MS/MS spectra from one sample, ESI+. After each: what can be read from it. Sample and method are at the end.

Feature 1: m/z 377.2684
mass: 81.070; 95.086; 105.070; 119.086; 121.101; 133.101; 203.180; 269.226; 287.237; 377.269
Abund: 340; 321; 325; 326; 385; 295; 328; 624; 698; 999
ann: C6H9+; C7H11+; C8H9+; C9H11+; C9H13+; C10H13+; C15H23+; C20H29+; C20H31O+ loss of C3H6O3; precursor
Composition C23H37O4+; not identified further. Likely class: Fatty Acyls. Estimated probability 0.99. RT 484 s.

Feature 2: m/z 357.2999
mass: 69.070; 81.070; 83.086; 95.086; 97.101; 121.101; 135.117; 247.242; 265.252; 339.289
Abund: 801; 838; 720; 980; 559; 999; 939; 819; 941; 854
ann: C5H9+; C6H9+; C6H11+; C7H11+; C7H13+; C9H13+; C10H15+; C18H31+; C18H33O+ loss of C3H8O3; C21H39O3+ loss of H2O
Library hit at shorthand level: MG 18:1 | C21H40O4 | [M+H]+. Compound class: monoacylglycerol. RT 476 s.

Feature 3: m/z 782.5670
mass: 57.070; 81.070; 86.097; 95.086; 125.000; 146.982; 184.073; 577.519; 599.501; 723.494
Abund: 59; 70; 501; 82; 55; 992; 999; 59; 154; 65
ann: C4H9+; C6H9+; C5H12N+; C7H11+; -; C2H5NaO4P+; -; -; -; C39H73NaO8P+ loss of C3H9N
Composition C42H82NNaO8P+; not identified further. Likely class: Glycerophospholipids. Estimated probability 0.95. RT 477 s.

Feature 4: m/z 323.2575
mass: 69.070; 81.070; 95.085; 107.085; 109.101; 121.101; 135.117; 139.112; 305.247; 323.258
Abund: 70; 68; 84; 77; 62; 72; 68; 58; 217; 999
ann: C5H9+; C6H9+; C7H11+; C8H11+; C8H13+; C9H13+; C10H15+; C9H15O+; C20H33O2+ loss of H2O; precursor
Composition C20H35O3+; not identified further. Likely class: Hydroxy acids and derivatives. Estimated probability 1.00. RT 478 s.

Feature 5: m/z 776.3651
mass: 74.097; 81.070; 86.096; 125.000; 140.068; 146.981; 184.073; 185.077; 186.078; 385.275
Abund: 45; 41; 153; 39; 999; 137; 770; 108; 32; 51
Not annotated. RT 487 s.

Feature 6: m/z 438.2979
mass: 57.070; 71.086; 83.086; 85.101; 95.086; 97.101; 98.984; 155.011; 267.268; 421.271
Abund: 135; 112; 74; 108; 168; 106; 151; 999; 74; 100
ann: C4H9+; C5H11+; C6H11+; C6H13+; C7H11+; C7H13+; H4O4P+; C3H8O5P+; C18H35O+; C21H42O6P+ loss of NH3
Composition C21H45NO6P+; not identified further. Estimated probability 0.99. RT 491 s.
Candidates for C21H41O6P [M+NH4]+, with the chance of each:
  CPA(18:0/0:0), CCCCCCCCCCCCCCCCCC(=O)OCC1COP(=O)(O)O1, p=0.45
  CCCCCCCC=CCCCCCCCCC1OCC(COP(=O)(O)O)O1, p=0.03
  not listed, p=0.52

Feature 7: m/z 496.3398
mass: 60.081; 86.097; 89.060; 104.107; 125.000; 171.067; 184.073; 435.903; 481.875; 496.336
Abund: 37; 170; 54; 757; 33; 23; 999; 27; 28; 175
ann: -; C5H12N+; -; C5H14NO+; -; -; C5H15NO4P+; -; -; precursor
lysophosphatidylcholine; LPC 16:0; C24H50NO7P; [M+H]+. RT 478 s.

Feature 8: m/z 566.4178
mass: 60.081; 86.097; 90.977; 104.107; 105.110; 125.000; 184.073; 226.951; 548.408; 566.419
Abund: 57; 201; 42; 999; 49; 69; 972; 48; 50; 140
ann: C3H10N+; C5H12N+; -; C5H14NO+; -; C2H6O4P+; C5H15NO4P+; -; C29H59NO6P+ loss of H2O; precursor
lysophosphatidylcholine; LPC 21:0; C29H60NO7P; [M+H]+. RT 477 s.
